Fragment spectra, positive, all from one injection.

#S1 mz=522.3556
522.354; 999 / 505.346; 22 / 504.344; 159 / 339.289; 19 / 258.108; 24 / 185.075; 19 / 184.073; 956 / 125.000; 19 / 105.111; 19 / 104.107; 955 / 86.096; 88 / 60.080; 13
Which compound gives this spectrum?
Fragments are those of a lysophosphatidylcholine. Mass fits LPC 18:1, C26H52NO7P, as [M+H]+. The chain is known only by its carbons and double bonds. RT 3141 s.
Fragment ions: 86.096 C5H12N+; 104.107 C5H14NO+; 184.073 C5H15NO4P+; 504.344 C26H51NO6P+; 522.354 C26H53NO7P+ precursor

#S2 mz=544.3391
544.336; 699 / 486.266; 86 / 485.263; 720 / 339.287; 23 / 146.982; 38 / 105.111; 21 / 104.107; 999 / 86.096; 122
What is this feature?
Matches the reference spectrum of LPC 18:1: C26H52NO7P, ion [M+Na]+. Belongs to lysophosphatidylcholine. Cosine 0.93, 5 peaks. RT 3147 s.
Fragment ions: 86.096 C5H12N+; 104.107 C5H14NO+; 146.982 C2H5NaO4P+; 485.263 C23H43NaO7P+; 544.336 C26H52NNaO7P+ precursor

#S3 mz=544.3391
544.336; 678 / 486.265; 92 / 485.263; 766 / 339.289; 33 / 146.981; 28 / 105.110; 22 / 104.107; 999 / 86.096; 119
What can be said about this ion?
Lipid LPC 18:1 (C26H52NO7P, [M+Na]+), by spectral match. The chain is known only by its carbons and double bonds. Belongs to lysophosphatidylcholine. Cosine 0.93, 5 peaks. RT 3149 s.
Fragment ions: 86.096 C5H12N+; 104.107 C5H14NO+; 146.981 C2H5NaO4P+; 339.289 C21H39O3+; 485.263 C23H43NaO7P+; 544.336 C26H52NNaO7P+ precursor

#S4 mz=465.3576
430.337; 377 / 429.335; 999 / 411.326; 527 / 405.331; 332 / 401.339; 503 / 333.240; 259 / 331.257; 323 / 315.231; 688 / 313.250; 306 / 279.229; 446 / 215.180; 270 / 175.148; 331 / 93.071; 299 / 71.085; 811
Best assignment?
Ion formula C28H49O5+; adduct and structure open. Estimated probability 0.96. RT 3151 s.
Structure candidates for C28H48O5 [M+H]+, most likely first: 0.34 Castasterone, CC(C)C(C)C(O)C(O)C(C)C1CCC2C3CC(=O)C4CC(O)C(O)CC4(C)C3CCC12C; 0.03 CC(C)C(C)CCC(C)C1CCC2C3CC(O)C4(O)CC(O)CC(=O)C4(C)C3C(O)CC12C; 0.63 something else
Fragment ions: 71.085 C5H11+; 93.071 C7H9+; 175.148 C13H19+; 215.180 C16H23+; 333.240 C21H33O3+; 401.339 C27H45O2+; 411.326 C28H43O2+; 429.335 C28H45O3+

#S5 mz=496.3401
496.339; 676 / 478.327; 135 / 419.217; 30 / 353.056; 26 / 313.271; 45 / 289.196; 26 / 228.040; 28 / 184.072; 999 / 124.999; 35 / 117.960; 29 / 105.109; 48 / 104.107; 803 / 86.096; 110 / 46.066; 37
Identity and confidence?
[M+H]+ of LPC 16:0, C24H50NO7P (rule-based lipid annotation). RT 3152 s.
Fragment ions: 86.096 C5H12N+; 104.107 C5H14NO+; 184.072 C5H15NO4P+; 478.327 C24H49NO6P+; 496.339 C24H51NO7P+ precursor

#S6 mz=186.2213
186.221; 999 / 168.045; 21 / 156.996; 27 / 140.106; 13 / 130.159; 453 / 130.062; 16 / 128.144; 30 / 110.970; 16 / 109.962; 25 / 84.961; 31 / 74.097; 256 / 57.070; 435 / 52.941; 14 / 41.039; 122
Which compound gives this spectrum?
Ion formula C12H28N+; adduct and structure open. Class: Organonitrogen compounds. Estimated probability 1.00. RT 3154 s.
Fragment ions: 41.039 C3H5+; 57.070 C4H9+; 74.097 C4H12N+; 128.144 C8H18N+; 130.159 C8H20N+; 186.221 C12H28N+ precursor

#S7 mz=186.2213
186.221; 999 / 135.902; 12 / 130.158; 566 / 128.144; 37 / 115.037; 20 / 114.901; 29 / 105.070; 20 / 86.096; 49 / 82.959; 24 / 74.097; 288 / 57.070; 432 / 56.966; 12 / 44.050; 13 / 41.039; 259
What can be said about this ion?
Ion formula C12H28N+; adduct and structure open. Class: Organonitrogen compounds. Estimated probability 1.00. RT 3156 s.
Fragment ions: 41.039 C3H5+; 57.070 C4H9+; 74.097 C4H12N+; 86.096 C5H12N+; 130.158 C8H20N+; 186.221 C12H28N+ precursor

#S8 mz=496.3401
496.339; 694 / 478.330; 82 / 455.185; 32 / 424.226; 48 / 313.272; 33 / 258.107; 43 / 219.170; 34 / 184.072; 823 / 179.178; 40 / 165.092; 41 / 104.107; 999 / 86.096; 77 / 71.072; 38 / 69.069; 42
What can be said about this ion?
LPC 16:0, C24H50NO7P, [M+H]+; lysophosphatidylcholine by its class-specific fragments. Branching and the place of the chain on the backbone are not determined. RT 3159 s.
Fragment ions: 69.069 C5H9+; 86.096 C5H12N+; 104.107 C5H14NO+; 179.178 C13H23+; 184.072 C5H15NO4P+; 478.330 C24H49NO6P+; 496.339 C24H51NO7P+ precursor

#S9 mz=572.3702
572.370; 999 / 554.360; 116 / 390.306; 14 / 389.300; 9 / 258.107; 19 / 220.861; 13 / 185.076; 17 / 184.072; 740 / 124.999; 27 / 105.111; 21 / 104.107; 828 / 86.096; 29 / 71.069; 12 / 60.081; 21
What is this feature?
Level 3: LPC 22:4 | C30H54NO7P | [M+H]+. RT 3159 s.
Fragment ions: 104.107 C5H14NO+; 184.072 C5H15NO4P+; 554.360 C30H53NO6P+; 572.370 C30H55NO7P+ precursor

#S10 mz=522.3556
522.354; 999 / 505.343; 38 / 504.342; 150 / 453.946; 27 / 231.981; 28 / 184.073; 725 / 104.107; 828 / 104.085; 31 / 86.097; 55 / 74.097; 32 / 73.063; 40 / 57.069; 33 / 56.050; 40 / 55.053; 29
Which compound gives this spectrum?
Lipid: LPC 18:1 (C26H52NO7P, [M+H]+). Double-bond position and branching are not determined. RT 3175 s.
Fragment ions: 56.050 C3H6N+; 86.097 C5H12N+; 104.107 C5H14NO+; 184.073 C5H15NO4P+; 504.342 C26H51NO6P+; 522.354 C26H53NO7P+ precursor

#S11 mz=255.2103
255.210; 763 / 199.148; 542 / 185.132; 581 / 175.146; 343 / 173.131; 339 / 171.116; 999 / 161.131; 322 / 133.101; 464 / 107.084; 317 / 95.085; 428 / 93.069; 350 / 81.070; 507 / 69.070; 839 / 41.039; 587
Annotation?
Ion formula C19H27+; adduct and structure open. Estimated probability 0.99. RT 3177 s.
Fragment ions: 41.039 C3H5+; 69.070 C5H9+; 81.070 C6H9+; 93.069 C7H9+; 95.085 C7H11+; 133.101 C10H13+; 171.116 C13H15+; 185.132 C14H17+; 199.148 C15H19+; 255.210 C19H27+ precursor

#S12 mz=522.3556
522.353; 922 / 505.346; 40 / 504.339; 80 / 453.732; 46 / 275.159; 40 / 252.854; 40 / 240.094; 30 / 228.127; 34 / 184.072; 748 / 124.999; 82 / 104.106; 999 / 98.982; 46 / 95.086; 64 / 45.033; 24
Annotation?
lysophosphatidylcholine; LPC 18:1; C26H52NO7P; [M+H]+. RT 3177 s.
Fragment ions: 95.086 C7H11+; 104.106 C5H14NO+; 124.999 C2H6O4P+; 184.072 C9H12O4+•; 522.353 C26H53NO7P+ precursor

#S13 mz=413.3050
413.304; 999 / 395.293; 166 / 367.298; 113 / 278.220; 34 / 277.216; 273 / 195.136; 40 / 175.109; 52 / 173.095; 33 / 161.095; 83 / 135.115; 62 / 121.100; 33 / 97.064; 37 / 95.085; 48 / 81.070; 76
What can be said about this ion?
Likely formula C27H40O3 ([M+H]+, ion C27H41O3+). Class: Steroids and steroid derivatives. Estimated probability 0.91. RT 3178 s.
Structure candidates for C27H40O3 [M+H]+, most likely first: 0.15 CC(CCCC(C)C1CCC2C3C=CC4=CC(=O)CCC4(C)C3CCC12C)C(=O)O (in silico); 0.04 COC(=O)CCCCC(C)C1CCC2C3C=CC4=CC(=O)CCC4(C)C3CCC12C; 0.81 something else
Fragment ions: 81.070 C6H9+; 95.085 C7H11+; 97.064 C6H9O+; 121.100 C9H13+; 161.095 C11H13O+; 173.095 C12H13O+; 277.216 C18H29O2+; 367.298 C26H39O+; 395.293 C27H39O2+; 413.304 C27H41O3+ precursor

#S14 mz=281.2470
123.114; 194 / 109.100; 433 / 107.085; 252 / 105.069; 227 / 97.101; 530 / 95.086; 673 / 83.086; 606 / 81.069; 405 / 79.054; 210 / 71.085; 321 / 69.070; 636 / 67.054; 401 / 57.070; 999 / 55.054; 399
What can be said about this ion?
Ion formula C18H33O2+; adduct and structure open. Class: Fatty Acyls. Estimated probability 1.00. RT 3186 s.
Fragment ions: 55.054 C4H7+; 57.070 C4H9+; 67.054 C5H7+; 69.070 C5H9+; 71.085 C5H11+; 79.054 C6H7+; 81.069 C6H9+; 83.086 C6H11+; 95.086 C7H11+; 97.101 C7H13+; 105.069 C8H9+; 107.085 C8H11+

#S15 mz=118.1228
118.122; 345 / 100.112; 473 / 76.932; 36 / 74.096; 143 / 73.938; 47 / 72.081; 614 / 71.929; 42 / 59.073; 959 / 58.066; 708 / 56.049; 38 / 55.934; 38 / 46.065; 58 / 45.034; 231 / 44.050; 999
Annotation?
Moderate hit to N,N-Diethylethanolamine, C(CO)N(CC)CC; C6H15NO as [M+H]+. The formula is firmer than the structure. Belongs to Organonitrogen compounds. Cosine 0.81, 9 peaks. RT 3186 s.
Fragment ions: 44.050 C2H6N+; 45.034 C2H5O+; 46.065 C2H8N+; 56.049 C3H6N+; 58.066 C3H8N+; 72.081 C4H10N+; 74.096 C4H12N+; 100.112 C6H14N+; 118.122 C6H16NO+ precursor

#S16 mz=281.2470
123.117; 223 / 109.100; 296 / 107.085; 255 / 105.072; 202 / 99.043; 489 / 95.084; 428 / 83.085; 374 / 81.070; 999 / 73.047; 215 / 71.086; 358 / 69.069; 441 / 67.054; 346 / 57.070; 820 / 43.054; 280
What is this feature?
Ion formula C18H33O2+; adduct and structure open. Estimated probability 1.00. RT 3188 s.
Fragment ions: 43.054 C3H7+; 57.070 C4H9+; 67.054 C5H7+; 69.069 C5H9+; 71.086 C5H11+; 81.070 C6H9+; 83.085 C6H11+; 99.043 C5H7O2+; 107.085 C8H11+; 123.117 C9H15+

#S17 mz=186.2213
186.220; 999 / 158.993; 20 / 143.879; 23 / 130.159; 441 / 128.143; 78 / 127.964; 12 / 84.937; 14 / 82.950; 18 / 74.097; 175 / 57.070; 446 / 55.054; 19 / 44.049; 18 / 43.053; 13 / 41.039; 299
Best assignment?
Ion formula C12H28N+; adduct and structure open. Class: Organonitrogen compounds. Estimated probability 1.00. RT 3190 s.
Fragment ions: 41.039 C3H5+; 55.054 C4H7+; 57.070 C4H9+; 74.097 C4H12N+; 128.143 C8H18N+; 130.159 C8H20N+; 186.220 C12H28N+ precursor

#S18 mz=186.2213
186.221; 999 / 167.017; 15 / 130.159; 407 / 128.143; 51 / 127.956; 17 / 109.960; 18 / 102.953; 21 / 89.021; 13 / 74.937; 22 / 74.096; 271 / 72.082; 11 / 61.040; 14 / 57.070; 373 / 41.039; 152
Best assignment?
Ion formula C12H28N+; adduct and structure open. Class: Organonitrogen compounds. Estimated probability 1.00. RT 3190 s.
Fragment ions: 41.039 C3H5+; 57.070 C4H9+; 74.096 C4H12N+; 128.143 C8H18N+; 130.159 C8H20N+; 186.221 C12H28N+ precursor

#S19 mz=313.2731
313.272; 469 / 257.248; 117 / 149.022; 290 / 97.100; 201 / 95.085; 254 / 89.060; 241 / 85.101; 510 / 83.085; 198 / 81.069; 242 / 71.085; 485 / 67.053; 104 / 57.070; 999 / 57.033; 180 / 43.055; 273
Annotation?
Ion formula C19H37O3+; adduct and structure open. Class: Glycerolipids. Estimated probability 1.00. RT 3198 s.
Fragment ions: 57.033 C3H5O+; 57.070 C4H9+; 71.085 C5H11+; 81.069 C6H9+; 83.085 C6H11+; 85.101 C6H13+; 95.085 C7H11+; 97.100 C7H13+; 257.248 C16H33O2+; 313.272 C19H37O3+ precursor

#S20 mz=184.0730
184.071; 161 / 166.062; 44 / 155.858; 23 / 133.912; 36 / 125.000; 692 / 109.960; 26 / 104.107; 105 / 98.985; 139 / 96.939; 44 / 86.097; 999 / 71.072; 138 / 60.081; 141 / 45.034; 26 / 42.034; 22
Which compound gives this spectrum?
Ion formula C5H15NO4P+; adduct and structure open. Estimated probability 1.00. RT 3208 s.
Fragment ions: 60.081 C3H10N+; 86.097 C5H12N+; 98.985 H4O4P+; 104.107 C5H14NO+; 125.000 C2H6O4P+; 166.062 C5H13NO3P+; 184.071 C5H15NO4P+ precursor

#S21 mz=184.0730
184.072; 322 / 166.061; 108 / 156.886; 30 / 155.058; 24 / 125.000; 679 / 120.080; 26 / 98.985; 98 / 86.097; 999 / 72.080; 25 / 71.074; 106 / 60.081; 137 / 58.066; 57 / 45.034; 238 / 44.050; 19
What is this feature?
Ion formula C5H15NO4P+; adduct and structure open. Estimated probability 1.00. RT 3209 s.
Fragment ions: 45.034 C2H5O+; 58.066 C3H8N+; 60.081 C3H10N+; 86.097 C5H12N+; 98.985 H4O4P+; 125.000 C2H6O4P+; 184.072 C5H15NO4P+ precursor

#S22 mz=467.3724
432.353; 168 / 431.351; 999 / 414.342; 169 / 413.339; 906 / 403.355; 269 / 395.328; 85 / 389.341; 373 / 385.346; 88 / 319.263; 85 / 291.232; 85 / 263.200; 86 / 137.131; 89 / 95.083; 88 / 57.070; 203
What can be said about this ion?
Ion formula C28H51O5+; adduct and structure open. Estimated probability 0.99. RT 3215 s.
Fragment ions: 57.070 C4H9+; 263.200 C17H27O2+; 291.232 C19H31O2+; 319.263 C21H35O2+; 385.346 C27H45O+; 389.341 C26H45O2+; 395.328 C28H43O+; 403.355 C27H47O2+; 413.339 C28H45O2+; 431.351 C28H47O3+

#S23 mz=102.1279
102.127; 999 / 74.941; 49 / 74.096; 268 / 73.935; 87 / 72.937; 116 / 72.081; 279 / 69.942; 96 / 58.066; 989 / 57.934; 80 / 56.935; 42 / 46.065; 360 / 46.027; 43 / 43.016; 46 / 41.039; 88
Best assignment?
Likely formula C6H15N ([M+H]+, ion C6H16N+). Class: Organonitrogen compounds. Estimated probability 0.96. RT 3217 s.
Structure candidates for C6H15N [M+H]+, most likely first: 0.47 Triethylamine, CCN(CC)CC; 0.53 something else
Fragment ions: 41.039 C3H5+; 46.065 C2H8N+; 58.066 C3H8N+; 72.081 C4H10N+; 74.096 C4H12N+; 102.127 C6H16N+ precursor

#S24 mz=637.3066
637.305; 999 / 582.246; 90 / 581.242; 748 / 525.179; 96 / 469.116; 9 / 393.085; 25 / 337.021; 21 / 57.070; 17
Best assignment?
No annotation. RT 3223 s.

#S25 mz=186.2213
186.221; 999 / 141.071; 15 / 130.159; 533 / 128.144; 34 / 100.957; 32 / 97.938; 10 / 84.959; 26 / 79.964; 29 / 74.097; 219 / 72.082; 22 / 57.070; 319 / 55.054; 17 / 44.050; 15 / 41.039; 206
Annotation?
Ion formula C12H28N+; adduct and structure open. Class: Organonitrogen compounds. Estimated probability 1.00. RT 3229 s.
Fragment ions: 41.039 C3H5+; 57.070 C4H9+; 74.097 C4H12N+; 130.159 C8H20N+; 186.221 C12H28N+ precursor

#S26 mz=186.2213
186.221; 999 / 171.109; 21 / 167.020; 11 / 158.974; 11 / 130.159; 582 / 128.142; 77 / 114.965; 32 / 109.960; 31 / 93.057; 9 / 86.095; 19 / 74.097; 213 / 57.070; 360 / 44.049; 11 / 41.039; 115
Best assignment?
Ion formula C12H28N+; adduct and structure open. Class: Organonitrogen compounds. Estimated probability 1.00. RT 3230 s.
Fragment ions: 41.039 C3H5+; 57.070 C4H9+; 74.097 C4H12N+; 128.142 C8H18N+; 130.159 C8H20N+; 186.221 C12H28N+ precursor

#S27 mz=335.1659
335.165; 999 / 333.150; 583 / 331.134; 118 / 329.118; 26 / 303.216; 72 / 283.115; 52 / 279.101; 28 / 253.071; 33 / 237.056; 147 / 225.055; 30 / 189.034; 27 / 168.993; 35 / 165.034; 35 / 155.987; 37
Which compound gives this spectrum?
Unassigned. RT 3233 s.

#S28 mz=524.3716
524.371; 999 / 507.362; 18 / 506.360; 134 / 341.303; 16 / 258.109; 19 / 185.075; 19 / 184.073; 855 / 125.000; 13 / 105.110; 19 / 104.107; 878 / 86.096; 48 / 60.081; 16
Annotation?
lysophosphatidylcholine; LPC 18:0; C26H54NO7P; [M+H]+. Branching and the place of the chain on the backbone are not determined. RT 3244 s.
Fragment ions: 86.096 C5H12N+; 104.107 C5H14NO+; 184.073 C5H15NO4P+; 506.360 C26H53NO6P+; 524.371 C26H55NO7P+ precursor

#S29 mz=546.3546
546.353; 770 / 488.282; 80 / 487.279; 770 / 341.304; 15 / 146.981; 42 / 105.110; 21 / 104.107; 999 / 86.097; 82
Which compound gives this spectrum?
Lipid LPC 18:0 (C26H54NO7P, [M+Na]+), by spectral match. Branching and the place of the chain on the backbone are not determined. (lysophosphatidylcholine). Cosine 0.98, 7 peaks. RT 3245 s.
Fragment ions: 86.097 C5H12N+; 104.107 C5H14NO+; 146.981 C2H5NaO4P+; 341.304 C21H41O3+; 487.279 C23H45NaO7P+; 546.353 C26H54NNaO7P+ precursor

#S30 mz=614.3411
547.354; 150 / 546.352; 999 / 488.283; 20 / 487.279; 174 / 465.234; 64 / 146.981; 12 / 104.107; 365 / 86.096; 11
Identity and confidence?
No annotation. RT 3247 s.

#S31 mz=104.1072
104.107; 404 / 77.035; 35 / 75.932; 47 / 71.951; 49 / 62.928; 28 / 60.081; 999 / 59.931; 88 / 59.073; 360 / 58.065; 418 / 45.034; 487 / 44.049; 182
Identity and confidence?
Level 2: Choline | C5H14NO | [M]+ | C[N+](C)(C)CCO A positional isomer or stereoisomer could give the same spectrum. Class: Organonitrogen compounds. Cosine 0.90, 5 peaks. RT 3252 s.
Fragment ions: 44.049 C2H6N+; 45.034 C2H5O+; 58.065 C3H8N+ dimethyliminium; 60.081 C3H10N+ protonated trimethylamine; 104.107 C5H14NO+ precursor

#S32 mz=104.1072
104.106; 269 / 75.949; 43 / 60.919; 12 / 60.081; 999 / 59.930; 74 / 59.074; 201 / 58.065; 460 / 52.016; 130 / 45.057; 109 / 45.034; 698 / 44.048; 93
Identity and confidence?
[M]+, C5H14NO, C[N+](C)(C)CCO, Choline [level 2]. (Organic nitrogen compounds / Organonitrogen compounds). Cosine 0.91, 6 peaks. RT 3252 s.
Fragment ions: 45.034 C2H5O+; 58.065 C3H8N+ dimethyliminium; 60.081 C3H10N+ protonated trimethylamine; 104.106 C5H14NO+ precursor

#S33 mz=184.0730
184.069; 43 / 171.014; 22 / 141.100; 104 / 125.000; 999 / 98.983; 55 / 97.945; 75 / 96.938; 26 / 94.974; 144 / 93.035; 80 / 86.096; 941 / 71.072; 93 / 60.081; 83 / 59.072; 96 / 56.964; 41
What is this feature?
Ion formula C5H15NO4P+; adduct and structure open. Estimated probability 1.00. RT 3254 s.
Fragment ions: 60.081 C3H10N+; 86.096 C5H12N+; 98.983 H4O4P+; 125.000 C2H6O4P+

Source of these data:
Organism: Homo sapiens
MS platform: 6545 Q-TOF LC/MS
Data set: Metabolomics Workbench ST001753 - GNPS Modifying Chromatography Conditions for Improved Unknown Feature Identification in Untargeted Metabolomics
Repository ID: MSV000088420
